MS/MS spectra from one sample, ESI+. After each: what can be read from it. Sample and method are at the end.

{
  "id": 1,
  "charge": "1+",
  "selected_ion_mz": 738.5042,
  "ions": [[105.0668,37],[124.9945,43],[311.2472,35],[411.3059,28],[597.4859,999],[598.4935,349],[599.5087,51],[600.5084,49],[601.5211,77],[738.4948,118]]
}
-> [M+H]+ of PE 36:5, C41H72NO8P (rule-based lipid annotation). Eluted at 25.1 min.
Assigned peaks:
597.4859 C39H65O4+
598.4935 C35H69NO4P+
601.5211 C39H69O4+

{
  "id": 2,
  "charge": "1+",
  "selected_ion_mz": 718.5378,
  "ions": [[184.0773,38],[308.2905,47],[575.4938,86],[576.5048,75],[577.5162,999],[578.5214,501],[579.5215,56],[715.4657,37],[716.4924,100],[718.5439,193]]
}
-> Lipid: PE 34:1 (C39H76NO8P, [M+H]+). Eluted at 23.1 min.
Assigned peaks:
576.5048 C33H71NO4P+
577.5162 C37H69O4+
578.5214 C33H73NO4P+
718.5439 C39H77NO8P+ (precursor)

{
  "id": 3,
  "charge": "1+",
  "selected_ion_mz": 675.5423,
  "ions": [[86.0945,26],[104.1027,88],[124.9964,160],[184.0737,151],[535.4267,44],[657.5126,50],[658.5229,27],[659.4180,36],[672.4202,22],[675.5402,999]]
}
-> Lipid: SM 32:1;O2 (C37H75N2O6P, [M+H]+). Eluted at 24.7 min.
Assigned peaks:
86.0945 C5H12N+
124.9964 C4HN2O3+
535.4267 C28H60N2O5P+
675.5402 C37H76N2O6P+ (precursor)

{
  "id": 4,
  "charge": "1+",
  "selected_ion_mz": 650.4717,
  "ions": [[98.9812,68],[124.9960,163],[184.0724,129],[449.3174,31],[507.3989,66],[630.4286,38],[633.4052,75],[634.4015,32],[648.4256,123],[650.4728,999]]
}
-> PC 26:0, C34H68NO8P, [M+H]+; phosphatidylcholine by its class-specific fragments. Eluted at 23.6 min.
Assigned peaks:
184.0724 C5H15NO4P+
650.4728 C34H69NO8P+ (precursor)

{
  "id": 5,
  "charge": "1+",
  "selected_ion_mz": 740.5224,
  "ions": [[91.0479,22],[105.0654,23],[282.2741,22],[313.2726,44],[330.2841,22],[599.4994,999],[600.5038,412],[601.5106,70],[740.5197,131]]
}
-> Fragments are those of a phosphatidylethanolamine. Mass fits PE 36:4, C41H74NO8P, as [M+H]+. Only the total of carbons and double bonds is known. Eluted at 22.5 min.
Assigned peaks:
313.2726 C19H37O3+
599.4994 C39H67O4+
740.5197 C41H75NO8P+ (precursor)

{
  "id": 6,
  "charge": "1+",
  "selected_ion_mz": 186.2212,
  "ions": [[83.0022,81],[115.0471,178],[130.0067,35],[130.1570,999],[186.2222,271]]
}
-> Composition C12H28N+; not identified further. Eluted at 24.5 min.
Assigned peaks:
130.1570 C8H20N+
186.2222 C12H28N+ (precursor)

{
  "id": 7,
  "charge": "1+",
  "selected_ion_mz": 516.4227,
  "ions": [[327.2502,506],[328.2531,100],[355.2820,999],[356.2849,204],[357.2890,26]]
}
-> C29H58NO6+; most likely C29H54O6 as [M+NH4]+. No structure assigned. Likely class: Glycerolipids. Eluted at 25.3 min.
Assigned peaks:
327.2502 C19H35O4+
355.2820 C21H39O4+

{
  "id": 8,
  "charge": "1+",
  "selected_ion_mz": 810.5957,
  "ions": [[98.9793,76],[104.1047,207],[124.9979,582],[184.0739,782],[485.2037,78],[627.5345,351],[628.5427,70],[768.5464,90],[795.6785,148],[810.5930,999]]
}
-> PC 38:4, C46H84NO8P, [M+H]+; phosphatidylcholine by its class-specific fragments. Eluted at 23.1 min.
Assigned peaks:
124.9979 C2H6O4P+
627.5345 C41H71O4+
768.5464 C43H79NO8P+
810.5930 C46H85NO8P+ (precursor)

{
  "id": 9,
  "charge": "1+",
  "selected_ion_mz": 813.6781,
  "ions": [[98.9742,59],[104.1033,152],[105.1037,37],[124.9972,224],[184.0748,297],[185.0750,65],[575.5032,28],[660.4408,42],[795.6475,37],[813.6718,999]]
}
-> Level 3: SM 42:2;O2 | C47H93N2O6P | [M+H]+. Eluted at 23.5 min.
Assigned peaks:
124.9972 C4HN2O3+
184.0748 C12H10NO+

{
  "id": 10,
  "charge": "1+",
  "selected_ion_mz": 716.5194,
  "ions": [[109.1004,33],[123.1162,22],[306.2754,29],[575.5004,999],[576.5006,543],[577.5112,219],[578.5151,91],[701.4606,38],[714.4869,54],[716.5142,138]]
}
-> [M+H]+ of PE 34:2, C39H74NO8P (rule-based lipid annotation). Eluted at 23.6 min.
Assigned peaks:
575.5004 C37H67O4+
716.5142 C39H75NO8P+ (precursor)

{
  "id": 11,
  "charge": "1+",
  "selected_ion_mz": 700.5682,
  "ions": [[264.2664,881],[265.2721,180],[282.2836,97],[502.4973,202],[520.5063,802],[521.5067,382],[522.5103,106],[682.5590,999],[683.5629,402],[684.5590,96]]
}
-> Level 3: HexCer 18:1;O2/16:0 | C40H77NO8 | [M+H]+. Eluted at 24.9 min.
Assigned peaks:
264.2664 C18H34N+
502.4973 C34H64NO+
520.5063 C34H66NO2+
521.5067 C38H65+
682.5590 C40H76NO7+

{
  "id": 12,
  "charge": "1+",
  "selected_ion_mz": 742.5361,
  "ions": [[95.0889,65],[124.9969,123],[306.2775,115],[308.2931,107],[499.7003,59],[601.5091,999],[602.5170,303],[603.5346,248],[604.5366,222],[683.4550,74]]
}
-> Fragments are those of a phosphatidylethanolamine. Mass fits PE 36:3, C41H76NO8P, as [M+H]+. Eluted at 24.2 min.
Assigned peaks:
306.2775 C20H36NO+
308.2931 C20H38NO+
603.5346 C39H71O4+

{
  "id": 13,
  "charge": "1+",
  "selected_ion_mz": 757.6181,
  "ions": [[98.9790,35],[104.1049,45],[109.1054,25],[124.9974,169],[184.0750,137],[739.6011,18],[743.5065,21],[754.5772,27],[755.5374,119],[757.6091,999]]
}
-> Lipid: SM 38:2;O2 (C43H85N2O6P, [M+H]+). Eluted at 21.9 min.
Assigned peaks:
124.9974 C4HN2O3+
184.0750 C12H10NO+
739.6011 C43H84N2O5P+

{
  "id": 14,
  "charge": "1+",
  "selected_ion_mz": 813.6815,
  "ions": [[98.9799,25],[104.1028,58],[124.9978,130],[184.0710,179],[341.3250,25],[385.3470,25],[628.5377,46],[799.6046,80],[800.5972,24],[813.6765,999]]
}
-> Level 3: SM 42:2;O2 | C47H93N2O6P | [M+H]+. Eluted at 22.9 min.
Assigned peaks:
184.0710 C5H15NO4P+
385.3470 C27H45O+
628.5377 C37H75NO4P+
813.6765 C47H94N2O6P+ (precursor)

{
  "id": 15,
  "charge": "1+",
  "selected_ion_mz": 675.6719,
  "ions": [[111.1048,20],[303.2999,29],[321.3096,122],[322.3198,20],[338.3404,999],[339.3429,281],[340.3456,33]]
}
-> Composition C44H87N2O2+; not identified further. Eluted at 22.9 min.
Assigned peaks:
338.3404 C22H44NO+

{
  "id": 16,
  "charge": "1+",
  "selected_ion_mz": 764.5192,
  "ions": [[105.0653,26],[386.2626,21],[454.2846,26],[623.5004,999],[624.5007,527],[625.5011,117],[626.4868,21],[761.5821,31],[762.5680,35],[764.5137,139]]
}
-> Fragments are those of a phosphatidylethanolamine. Mass fits PE 38:6, C43H74NO8P, as [M+H]+. Sum composition; the individual chains are not resolved. Eluted at 21.4 min.
Assigned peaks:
623.5004 C41H67O4+
764.5137 C43H75NO8P+ (precursor)

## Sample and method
Sample origin: Homo sapiens
MS platform: micrOTOF-Q II
Method: reverse phase C18, ESI positive, micrOTOF-Q II
Clinical group: COVID-19 (SARS-CoV-2), hospitalized
Material: blood
Extract: acetonitrile-methanol (1:1)
Title: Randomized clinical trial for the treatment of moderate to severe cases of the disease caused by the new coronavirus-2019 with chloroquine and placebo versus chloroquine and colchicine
Tags: SARS-CoV-2, Covid-19, chloroquine, colchicine, CoronaMassKB
